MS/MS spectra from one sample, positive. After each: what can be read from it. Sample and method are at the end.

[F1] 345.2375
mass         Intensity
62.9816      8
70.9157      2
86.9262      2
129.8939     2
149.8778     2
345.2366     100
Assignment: No annotation. Collision energy 27.5.

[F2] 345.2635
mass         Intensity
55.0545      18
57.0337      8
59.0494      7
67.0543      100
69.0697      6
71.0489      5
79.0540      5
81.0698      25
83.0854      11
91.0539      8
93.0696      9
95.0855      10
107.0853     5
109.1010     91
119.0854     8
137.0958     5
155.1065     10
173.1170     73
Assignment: C19H37O5+; most likely C19H36O5 as [M+H]+. No structure assigned. Class: Fatty Acyls. Collision energy 27.5.
Possible structures for C19H36O5 [M+H]+ (probability): 0.24 bempedoic acid, CC(C)(CCCCCC(O)CCCCCC(C)(C)C(=O)O)C(=O)O | 0.08 methyl 8-(5-octyl-1,2,4-trioxolan-3-yl)octanoate, CCCCCCCCC1OOC(CCCCCCCC(=O)OC)O1 | 0.68 none of these
Peak formulas, by exact mass: 55.0545 = C4H7+ | 57.0337 = C3H5O+ | 59.0494 = C3H7O+ | 67.0543 = C5H7+ | 69.0697 = C5H9+ | 71.0489 = C4H7O+ | 79.0540 = C6H7+ | 81.0698 = C6H9+ | 83.0854 = C6H11+ | 91.0539 = C7H7+ | 93.0696 = C7H9+ | 95.0855 = C7H11+ | 107.0853 = C8H11+ | 109.1010 = C8H13+ | 119.0854 = C9H11+ | 137.0958 = C9H13O+ | 155.1065 = C9H15O2+ | 173.1170 = C9H17O3+

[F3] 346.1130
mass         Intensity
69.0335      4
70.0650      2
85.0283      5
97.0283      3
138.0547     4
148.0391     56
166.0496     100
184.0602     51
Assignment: Composition C14H20NO9+; not identified further. Collision energy 27.5.
Peak formulas, by exact mass: 69.0335 = C4H5O+ | 85.0283 = C4H5O2+ | 138.0547 = C7H8NO2+ | 148.0391 = C8H6NO2+ | 166.0496 = C8H8NO3+ | 184.0602 = C8H10NO4+

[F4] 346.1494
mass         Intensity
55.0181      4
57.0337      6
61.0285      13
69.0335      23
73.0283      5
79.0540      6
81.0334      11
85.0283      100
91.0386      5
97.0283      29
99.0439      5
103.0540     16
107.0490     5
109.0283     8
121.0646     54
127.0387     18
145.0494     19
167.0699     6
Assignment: C15H24NO8+; most likely C15H20O8 as [M+NH4]+. No structure assigned. Collision energy 27.5.
Possible structures for C15H20O8 [M+NH4]+ (probability): 0.14 3-phenyllactyl-glucose, O=C(OC1OC(CO)C(O)C(O)C1O)C(O)Cc1ccccc1 | 0.06 O=C(O)C(Cc1ccccc1)OC1OC(CO)C(O)C(O)C1O (in silico) | 0.03 O=C(O)C(COC1OC(CO)C(O)C(O)C1O)c1ccccc1 | 0.77 none of these
Peak formulas, by exact mass: 55.0181 = C3H3O+ | 57.0337 = C3H5O+ | 61.0285 = C2H5O2+ | 69.0335 = C4H5O+ | 73.0283 = C3H5O2+ | 79.0540 = C6H7+ | 81.0334 = C5H5O+ | 85.0283 = C4H5O2+ | 91.0386 = C3H7O3+ | 97.0283 = C5H5O2+ | 99.0439 = C5H7O2+ | 103.0540 = C8H7+ | 107.0490 = C7H7O+ | 109.0283 = C6H5O2+ | 121.0646 = C8H9O+ | 127.0387 = C6H7O3+ | 145.0494 = C6H9O4+ | 167.0699 = C9H11O3+

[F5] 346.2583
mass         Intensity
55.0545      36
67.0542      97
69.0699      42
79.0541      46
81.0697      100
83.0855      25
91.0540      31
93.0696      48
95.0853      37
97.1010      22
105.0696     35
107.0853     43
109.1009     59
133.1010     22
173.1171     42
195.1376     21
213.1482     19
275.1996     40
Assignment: C18H36NO5+; most likely C18H32O5 as [M+NH4]+. No structure assigned. Collision energy 27.5.
Peak formulas, by exact mass: 55.0545 = C4H7+ | 67.0542 = C5H7+ | 69.0699 = C5H9+ | 79.0541 = C6H7+ | 81.0697 = C6H9+ | 83.0855 = C6H11+ | 91.0540 = C7H7+ | 93.0696 = C7H9+ | 95.0853 = C7H11+ | 97.1010 = C7H13+ | 105.0696 = C8H9+ | 107.0853 = C8H11+ | 109.1009 = C8H13+ | 133.1010 = C10H13+ | 173.1171 = C9H17O3+ | 213.1482 = C12H21O3+ | 275.1996 = C18H27O2+ (H9NO3 lost)

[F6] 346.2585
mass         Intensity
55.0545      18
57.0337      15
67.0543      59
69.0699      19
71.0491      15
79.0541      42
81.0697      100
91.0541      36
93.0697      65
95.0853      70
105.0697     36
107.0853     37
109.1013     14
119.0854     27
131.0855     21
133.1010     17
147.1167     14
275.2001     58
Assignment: Composition C18H36NO5+; not identified further. Collision energy 27.5.
Peak formulas, by exact mass: 55.0545 = C4H7+ | 57.0337 = C3H5O+ | 67.0543 = C5H7+ | 69.0699 = C5H9+ | 71.0491 = C4H7O+ | 79.0541 = C6H7+ | 81.0697 = C6H9+ | 91.0541 = C7H7+ | 93.0697 = C7H9+ | 95.0853 = C7H11+ | 105.0697 = C8H9+ | 107.0853 = C8H11+ | 109.1013 = C8H13+ | 119.0854 = C9H11+ | 131.0855 = C10H11+ | 133.1010 = C10H13+ | 147.1167 = C11H15+ | 275.2001 = C18H27O2+ (H9NO3 lost)

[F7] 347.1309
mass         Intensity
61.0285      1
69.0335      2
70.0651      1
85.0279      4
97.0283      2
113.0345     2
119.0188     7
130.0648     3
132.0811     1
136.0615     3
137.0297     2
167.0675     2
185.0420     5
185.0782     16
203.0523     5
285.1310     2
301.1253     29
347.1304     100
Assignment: C13H24NaO9+; most likely C13H24O9 as [M+Na]+. No structure assigned. Collision energy 27.5.
Peak formulas, by exact mass: 61.0285 = C2H5O2+ | 69.0335 = C4H5O+ | 85.0279 = C4H5O2+ | 97.0283 = C5H5O2+ | 167.0675 = C7H12NaO3+ | 185.0420 = C6H10NaO5+ | 185.0782 = C7H14NaO4+ | 203.0523 = C6H12NaO6+ | 285.1310 = C12H22NaO6+ (CH2O3 lost) | 301.1253 = C12H22NaO7+ (CH2O2 lost) | 347.1304 = precursor

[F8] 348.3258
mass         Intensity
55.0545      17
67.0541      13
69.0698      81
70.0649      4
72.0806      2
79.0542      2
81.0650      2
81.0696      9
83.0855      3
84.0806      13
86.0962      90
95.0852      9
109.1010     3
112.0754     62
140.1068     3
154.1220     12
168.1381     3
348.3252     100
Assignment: Composition C23H42NO+; not identified further. Class: Piperidines. Collision energy 27.5.
Peak formulas, by exact mass: 55.0545 = C4H7+ | 67.0541 = C5H7+ | 69.0698 = C5H9+ | 81.0696 = C6H9+ | 84.0806 = C5H10N+ | 86.0962 = C5H12N+ | 95.0852 = C7H11+ | 112.0754 = C6H10NO+ | 154.1220 = C9H16NO+ | 348.3252 = precursor

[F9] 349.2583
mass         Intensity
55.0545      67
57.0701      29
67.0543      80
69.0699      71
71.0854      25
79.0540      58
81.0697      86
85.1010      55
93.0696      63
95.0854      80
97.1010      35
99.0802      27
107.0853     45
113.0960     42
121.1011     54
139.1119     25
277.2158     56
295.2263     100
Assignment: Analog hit: FA 18:1;O2 | [M+H]+ | delta +34.0055 | +H2O2. So [M+H]+ of C18H36O6. The formula is firmer than the structure. Collision energy 27.5.
Peak formulas, by exact mass: 55.0545 = C4H7+ | 57.0701 = C4H9+ | 67.0543 = C5H7+ | 69.0699 = C5H9+ | 71.0854 = C5H11+ | 79.0540 = C6H7+ | 81.0697 = C6H9+ | 93.0696 = C7H9+ | 95.0854 = C7H11+ | 97.1010 = C7H13+ | 107.0853 = C8H11+ | 121.1011 = C9H13+ | 139.1119 = C9H15O+ | 295.2263 = C18H31O3+ (3 H2O lost)

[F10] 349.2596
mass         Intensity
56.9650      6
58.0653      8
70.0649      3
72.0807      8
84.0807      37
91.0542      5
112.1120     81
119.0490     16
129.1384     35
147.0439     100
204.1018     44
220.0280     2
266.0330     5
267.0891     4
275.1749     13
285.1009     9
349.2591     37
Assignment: C19H33N4O2+; most likely C19H32N4O2 as [M+H]+. No structure assigned. Collision energy 27.5.
Possible structures for C19H32N4O2 [M+H]+ (probability): 0.19 NCCCNCCCCNCCCNC(=O)C=Cc1ccc(O)cc1 (in silico) | 0.13 NCCCNCCCCNCCCNC(=O)C=Cc1cccc(O)c1 | 0.68 none of these
Peak formulas, by exact mass: 58.0653 = C3H8N+ | 72.0807 = C4H10N+ | 84.0807 = C5H10N+ | 91.0542 = C7H7+ | 112.1120 = C7H14N+ | 119.0490 = C8H7O+ | 129.1384 = C7H17N2+ | 147.0439 = C9H7O2+ | 204.1018 = C12H14NO2+ | 275.1749 = C16H23N2O2+ (C3H10N2 lost) | 349.2591 = precursor

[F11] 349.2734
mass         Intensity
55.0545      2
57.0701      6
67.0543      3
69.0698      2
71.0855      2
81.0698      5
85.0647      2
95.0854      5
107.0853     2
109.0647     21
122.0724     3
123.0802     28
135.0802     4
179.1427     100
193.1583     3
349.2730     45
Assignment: Composition C22H37O3+; not identified further. Class: Fatty Acyls. Collision energy 27.5.
Peak formulas, by exact mass: 57.0701 = C4H9+ | 81.0698 = C6H9+ | 95.0854 = C7H11+ | 109.0647 = C7H9O+ | 123.0802 = C8H11O+ | 135.0802 = C9H11O+ | 179.1427 = C12H19O+ | 349.2730 = precursor

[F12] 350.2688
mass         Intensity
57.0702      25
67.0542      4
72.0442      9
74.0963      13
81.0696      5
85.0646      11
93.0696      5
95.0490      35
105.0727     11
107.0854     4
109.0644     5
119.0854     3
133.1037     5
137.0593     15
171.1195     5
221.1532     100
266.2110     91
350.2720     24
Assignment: Composition C21H36NO3+; not identified further. Collision energy 27.5.
Peak formulas, by exact mass: 57.0702 = C4H9+ | 67.0542 = C5H7+ | 72.0442 = C3H6NO+ | 74.0963 = C4H12N+ | 81.0696 = C6H9+ | 85.0646 = C5H9O+ | 93.0696 = C7H9+ | 95.0490 = C6H7O+ | 109.0644 = C7H9O+ | 137.0593 = C8H9O2+ | 221.1532 = C14H21O2+ | 266.2110 = C16H28NO2+ (C5H8O lost) | 350.2720 = precursor

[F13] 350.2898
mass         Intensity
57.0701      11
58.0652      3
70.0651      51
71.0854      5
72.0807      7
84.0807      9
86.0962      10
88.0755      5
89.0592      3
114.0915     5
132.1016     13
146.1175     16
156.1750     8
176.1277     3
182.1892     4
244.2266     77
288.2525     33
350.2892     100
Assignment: C18H40NO5+; most likely C18H39NO5 as [M+H]+. No structure assigned. Collision energy 27.5.
Possible structures for C18H39NO5 [M+H]+ (probability): 0.13 CCCCCCCCN(CCOCCO)CCOCCOCCO (in silico) | 0.87 none of these
Peak formulas, by exact mass: 57.0701 = C4H9+ | 58.0652 = C3H8N+ | 70.0651 = C4H8N+ | 71.0854 = C5H11+ | 72.0807 = C4H10N+ | 84.0807 = C5H10N+ | 86.0962 = C5H12N+ | 88.0755 = C4H10NO+ | 114.0915 = C6H12NO+ | 132.1016 = C6H14NO2+ | 146.1175 = C7H16NO2+ | 156.1750 = C10H22N+ | 176.1277 = C8H18NO3+ | 182.1892 = C12H24N+ | 244.2266 = C14H30NO2+ | 288.2525 = C16H34NO3+ (C2H6O2 lost) | 350.2892 = precursor

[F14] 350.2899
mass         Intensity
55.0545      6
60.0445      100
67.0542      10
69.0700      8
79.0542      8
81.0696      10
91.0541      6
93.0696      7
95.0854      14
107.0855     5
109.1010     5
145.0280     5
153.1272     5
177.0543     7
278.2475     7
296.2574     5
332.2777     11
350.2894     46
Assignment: Composition C18H40NO5+; not identified further. Collision energy 27.5.
Peak formulas, by exact mass: 55.0545 = C4H7+ | 60.0445 = C2H6NO+ | 67.0542 = C5H7+ | 69.0700 = C5H9+ | 79.0542 = C6H7+ | 81.0696 = C6H9+ | 91.0541 = C7H7+ | 93.0696 = C7H9+ | 95.0854 = C7H11+ | 107.0855 = C8H11+ | 109.1010 = C8H13+ | 153.1272 = C10H17O+ | 278.2475 = C18H32NO+ (H8O4 lost) | 296.2574 = C18H34NO2+ (3 H2O lost) | 350.2894 = precursor

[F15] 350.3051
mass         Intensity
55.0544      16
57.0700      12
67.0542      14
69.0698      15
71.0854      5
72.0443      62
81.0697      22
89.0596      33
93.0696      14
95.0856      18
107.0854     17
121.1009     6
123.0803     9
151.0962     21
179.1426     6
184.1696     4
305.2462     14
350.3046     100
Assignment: C22H40NO2+; most likely C22H39NO2 as [M+H]+. No structure assigned. Collision energy 27.5.
Peak formulas, by exact mass: 55.0544 = C4H7+ | 57.0700 = C4H9+ | 67.0542 = C5H7+ | 69.0698 = C5H9+ | 71.0854 = C5H11+ | 72.0443 = C3H6NO+ | 81.0697 = C6H9+ | 93.0696 = C7H9+ | 95.0856 = C7H11+ | 107.0854 = C8H11+ | 121.1009 = C9H13+ | 123.0803 = C8H11O+ | 179.1426 = C12H19O+ | 184.1696 = C11H22NO+ | 305.2462 = C20H33O2+ (C2H7N lost) | 350.3046 = precursor

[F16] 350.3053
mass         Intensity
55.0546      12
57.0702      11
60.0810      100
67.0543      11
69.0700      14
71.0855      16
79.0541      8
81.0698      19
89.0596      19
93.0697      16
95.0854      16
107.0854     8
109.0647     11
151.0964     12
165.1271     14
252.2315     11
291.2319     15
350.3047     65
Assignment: C22H40NO2+; most likely C22H39NO2 as [M+H]+. No structure assigned. Class: Fatty Acyls. Collision energy 27.5.
Peak formulas, by exact mass: 55.0546 = C4H7+ | 57.0702 = C4H9+ | 60.0810 = C3H10N+ | 67.0543 = C5H7+ | 69.0700 = C5H9+ | 71.0855 = C5H11+ | 79.0541 = C6H7+ | 81.0698 = C6H9+ | 93.0697 = C7H9+ | 95.0854 = C7H11+ | 107.0854 = C8H11+ | 109.0647 = C7H9O+ | 165.1271 = C11H17O+ | 252.2315 = C16H30NO+ (C6H10O lost) | 291.2319 = C19H31O2+ (C3H9N lost) | 350.3047 = precursor

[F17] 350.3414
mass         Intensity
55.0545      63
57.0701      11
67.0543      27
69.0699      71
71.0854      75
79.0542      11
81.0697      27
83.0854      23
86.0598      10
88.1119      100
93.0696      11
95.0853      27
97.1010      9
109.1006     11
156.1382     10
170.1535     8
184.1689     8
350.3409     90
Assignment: [M+H]+ of *NCCCCC with * = one 18:2 acyl chain, C23H43NO; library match, given at the level the spectrum supports. Collision energy 27.5.
Peak formulas, by exact mass: 55.0545 = C4H7+ | 57.0701 = C4H9+ | 67.0543 = C5H7+ | 69.0699 = C5H9+ | 71.0854 = C5H11+ | 79.0542 = C6H7+ | 81.0697 = C6H9+ | 83.0854 = C6H11+ | 86.0598 = C4H8NO+ | 88.1119 = C5H14N+ | 93.0696 = C7H9+ | 95.0853 = C7H11+ | 97.1010 = C7H13+ | 109.1006 = C8H13+ | 156.1382 = C9H18NO+ | 170.1535 = C10H20NO+ | 184.1689 = C11H22NO+ | 350.3409 = precursor

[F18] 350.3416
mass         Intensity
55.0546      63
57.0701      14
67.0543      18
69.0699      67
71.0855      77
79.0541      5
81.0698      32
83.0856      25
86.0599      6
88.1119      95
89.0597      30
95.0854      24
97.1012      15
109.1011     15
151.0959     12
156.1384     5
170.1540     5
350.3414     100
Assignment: Lipid *NCCCCC with * = one 18:2 acyl chain (C23H43NO, [M+H]+), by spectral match. Collision energy 27.5.
Peak formulas, by exact mass: 55.0546 = C4H7+ | 57.0701 = C4H9+ | 67.0543 = C5H7+ | 69.0699 = C5H9+ | 71.0855 = C5H11+ | 79.0541 = C6H7+ | 81.0698 = C6H9+ | 83.0856 = C6H11+ | 86.0599 = C4H8NO+ | 88.1119 = C5H14N+ | 95.0854 = C7H11+ | 97.1012 = C7H13+ | 109.1011 = C8H13+ | 156.1384 = C9H18NO+ | 170.1540 = C10H20NO+ | 350.3414 = precursor

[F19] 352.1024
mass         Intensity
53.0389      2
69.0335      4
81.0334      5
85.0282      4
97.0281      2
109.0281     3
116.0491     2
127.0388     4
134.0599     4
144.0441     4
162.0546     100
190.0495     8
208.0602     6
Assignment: Formula only (level 4): ion C16H18NO8+; adduct uncertain. Collision energy 27.5.
Peak formulas, by exact mass: 81.0334 = C5H5O+ | 162.0546 = C9H8NO2+ | 190.0495 = C10H8NO3+ | 208.0602 = C10H10NO4+

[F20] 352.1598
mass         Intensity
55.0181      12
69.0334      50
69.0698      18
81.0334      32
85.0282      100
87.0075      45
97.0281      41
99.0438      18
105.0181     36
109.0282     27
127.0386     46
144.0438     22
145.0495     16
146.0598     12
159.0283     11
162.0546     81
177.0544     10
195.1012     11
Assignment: Composition C14H26NO9+; not identified further. Collision energy 27.5.
Peak formulas, by exact mass: 55.0181 = C3H3O+ | 69.0334 = C4H5O+ | 69.0698 = C5H9+ | 81.0334 = C5H5O+ | 85.0282 = C4H5O2+ | 87.0075 = C3H3O3+ | 97.0281 = C5H5O2+ | 99.0438 = C5H7O2+ | 105.0181 = C3H5O4+ | 109.0282 = C6H5O2+ | 127.0386 = C6H7O3+ | 145.0495 = C6H9O4+ | 159.0283 = C6H7O5+ | 162.0546 = C9H8NO2+ | 177.0544 = C10H9O3+ | 195.1012 = C11H15O3+

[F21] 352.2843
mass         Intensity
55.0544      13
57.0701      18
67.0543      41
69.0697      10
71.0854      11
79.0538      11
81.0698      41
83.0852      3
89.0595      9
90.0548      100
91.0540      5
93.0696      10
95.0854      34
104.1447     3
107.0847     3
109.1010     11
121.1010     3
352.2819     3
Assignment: [M+H]+ of C21H37NO3. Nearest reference: FA 18:2 amide of alanine; the fit is partial. Double-bond position and branching are not determined. Compound class: N-acyl amide. Collision energy 27.5.
Peak formulas, by exact mass: 55.0544 = C4H7+ | 57.0701 = C4H9+ | 67.0543 = C5H7+ | 69.0697 = C5H9+ | 71.0854 = C5H11+ | 79.0538 = C6H7+ | 81.0698 = C6H9+ | 83.0852 = C6H11+ | 90.0548 = C3H8NO2+ | 91.0540 = C7H7+ | 93.0696 = C7H9+ | 95.0854 = C7H11+ | 107.0847 = C8H11+ | 109.1010 = C8H13+ | 121.1010 = C9H13+ | 352.2819 = precursor

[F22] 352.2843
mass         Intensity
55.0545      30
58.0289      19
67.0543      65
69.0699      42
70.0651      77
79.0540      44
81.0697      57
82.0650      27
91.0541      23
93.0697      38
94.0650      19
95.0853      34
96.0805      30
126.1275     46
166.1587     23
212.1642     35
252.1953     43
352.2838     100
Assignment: Composition C21H38NO3+; not identified further. Collision energy 27.5.
Peak formulas, by exact mass: 55.0545 = C4H7+ | 58.0289 = C2H4NO+ | 67.0543 = C5H7+ | 69.0699 = C5H9+ | 70.0651 = C4H8N+ | 79.0540 = C6H7+ | 81.0697 = C6H9+ | 82.0650 = C5H8N+ | 91.0541 = C7H7+ | 93.0697 = C7H9+ | 94.0650 = C6H8N+ | 95.0853 = C7H11+ | 96.0805 = C6H10N+ | 126.1275 = C8H16N+ | 166.1587 = C11H20N+ | 212.1642 = C12H22NO2+ | 252.1953 = C15H26NO2+ | 352.2838 = precursor

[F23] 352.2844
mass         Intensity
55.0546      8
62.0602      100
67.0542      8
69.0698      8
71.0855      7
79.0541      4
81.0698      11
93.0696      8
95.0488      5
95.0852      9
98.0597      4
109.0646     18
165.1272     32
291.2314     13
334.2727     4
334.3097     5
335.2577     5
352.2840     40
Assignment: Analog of NAE 18:3; mass difference +30.0106, +CH2O. So [M+H]+ of C21H37NO3. The link is tentative. Collision energy 27.5.
Peak formulas, by exact mass: 55.0546 = C4H7+ | 62.0602 = C2H8NO+ | 67.0542 = C5H7+ | 69.0698 = C5H9+ | 79.0541 = C6H7+ | 81.0698 = C6H9+ | 93.0696 = C7H9+ | 95.0852 = C7H11+ | 109.0646 = C7H9O+ | 165.1272 = C11H17O+ | 291.2314 = C19H31O2+ (C2H7NO lost) | 334.2727 = C21H36NO2+ (H2O lost) | 335.2577 = C21H35O3+ (NH3 lost) | 352.2840 = precursor

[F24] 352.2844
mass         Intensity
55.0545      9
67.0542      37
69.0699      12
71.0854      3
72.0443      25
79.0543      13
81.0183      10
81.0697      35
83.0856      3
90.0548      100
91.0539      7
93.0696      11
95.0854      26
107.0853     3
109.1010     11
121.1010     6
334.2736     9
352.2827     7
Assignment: Level 3: C21H37NO3 | [M+H]+ | FA 18:2 amide of alanine or isomer. (N-acyl amide). Collision energy 27.5.
Peak formulas, by exact mass: 55.0545 = C4H7+ | 67.0542 = C5H7+ | 69.0699 = C5H9+ | 71.0854 = C5H11+ | 79.0543 = C6H7+ | 81.0697 = C6H9+ | 83.0856 = C6H11+ | 90.0548 = C3H8NO2+ | 91.0539 = C7H7+ | 93.0696 = C7H9+ | 95.0854 = C7H11+ | 107.0853 = C8H11+ | 109.1010 = C8H13+ | 121.1010 = C9H13+ | 352.2827 = precursor

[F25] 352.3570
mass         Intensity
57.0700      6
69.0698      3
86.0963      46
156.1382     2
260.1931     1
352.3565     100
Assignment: C23H46NO+; most likely C23H45NO as [M+H]+. No structure assigned. Class: Piperidines. Collision energy 27.5.
Possible structures for C23H45NO [M+H]+ (probability): 0.13 1-piperidin-1-yloctadecan-1-one, CCCCCCCCCCCCCCCCCC(=O)N1CCCCC1 (in silico) | 0.87 none of these
Peak formulas, by exact mass: 57.0700 = C4H9+ | 69.0698 = C5H9+ | 86.0963 = C5H12N+ | 352.3565 = precursor

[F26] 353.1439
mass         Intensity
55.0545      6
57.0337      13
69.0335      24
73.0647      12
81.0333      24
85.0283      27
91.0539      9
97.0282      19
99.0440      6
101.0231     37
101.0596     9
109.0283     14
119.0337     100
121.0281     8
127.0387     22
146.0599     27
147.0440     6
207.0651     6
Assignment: C14H25O10+; most likely C14H24O10 as [M+H]+. No structure assigned. Collision energy 27.5.
Peak formulas, by exact mass: 55.0545 = C4H7+ | 57.0337 = C3H5O+ | 69.0335 = C4H5O+ | 73.0647 = C4H9O+ | 81.0333 = C5H5O+ | 85.0283 = C4H5O2+ | 91.0539 = C7H7+ | 97.0282 = C5H5O2+ | 99.0440 = C5H7O2+ | 101.0231 = C4H5O3+ | 101.0596 = C5H9O2+ | 109.0283 = C6H5O2+ | 119.0337 = C4H7O4+ | 121.0281 = C7H5O2+ | 127.0387 = C6H7O3+ | 147.0440 = C9H7O2+ | 207.0651 = C11H11O4+

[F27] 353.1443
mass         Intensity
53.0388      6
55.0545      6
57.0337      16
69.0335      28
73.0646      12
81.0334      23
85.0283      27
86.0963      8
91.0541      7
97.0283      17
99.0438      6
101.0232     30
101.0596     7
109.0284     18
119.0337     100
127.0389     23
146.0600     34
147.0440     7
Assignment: C14H25O10+; most likely C14H24O10 as [M+H]+. No structure assigned. Collision energy 27.5.
Peak formulas, by exact mass: 53.0388 = C4H5+ | 55.0545 = C4H7+ | 57.0337 = C3H5O+ | 69.0335 = C4H5O+ | 73.0646 = C4H9O+ | 81.0334 = C5H5O+ | 85.0283 = C4H5O2+ | 91.0541 = C7H7+ | 97.0283 = C5H5O2+ | 99.0438 = C5H7O2+ | 101.0232 = C4H5O3+ | 101.0596 = C5H9O2+ | 109.0284 = C6H5O2+ | 119.0337 = C4H7O4+ | 127.0389 = C6H7O3+ | 147.0440 = C9H7O2+

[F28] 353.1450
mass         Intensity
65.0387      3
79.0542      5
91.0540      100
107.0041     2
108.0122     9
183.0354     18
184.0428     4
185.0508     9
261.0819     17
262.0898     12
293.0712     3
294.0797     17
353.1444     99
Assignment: [M]+ of Benzyltriphenylphosphonium (C25H22P); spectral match. c1ccc(C[P+](c2ccccc2)(c2ccccc2)c2ccccc2)cc1. Collision energy 27.5.
Peak formulas, by exact mass: 107.0041 = C6H4P+ | 183.0354 = C12H8P+ | 185.0508 = C12H10P+ | 261.0819 = C18H14P+ (C7H8 lost) | 262.0898 = C18H15P+• | 353.1444 = precursor

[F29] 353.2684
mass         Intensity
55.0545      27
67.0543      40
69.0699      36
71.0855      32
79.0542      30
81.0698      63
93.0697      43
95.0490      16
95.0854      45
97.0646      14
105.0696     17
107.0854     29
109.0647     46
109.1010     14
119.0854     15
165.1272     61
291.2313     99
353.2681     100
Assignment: Level 3: related to FA 18:3;O, with +C3H6O (+58.0419 Da). Ion C21H37O4+, neutral C21H36O4. The scaffold is a hypothesis. Collision energy 27.5.
Peak formulas, by exact mass: 55.0545 = C4H7+ | 67.0543 = C5H7+ | 69.0699 = C5H9+ | 71.0855 = C5H11+ | 79.0542 = C6H7+ | 81.0698 = C6H9+ | 93.0697 = C7H9+ | 95.0490 = C6H7O+ | 95.0854 = C7H11+ | 97.0646 = C6H9O+ | 105.0696 = C8H9+ | 107.0854 = C8H11+ | 109.1010 = C8H13+ | 119.0854 = C9H11+ | 165.1272 = C11H17O+ | 353.2681 = precursor

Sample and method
Organism listed for the study: Zea mays
Mass spectrometer: Q Exactive
Data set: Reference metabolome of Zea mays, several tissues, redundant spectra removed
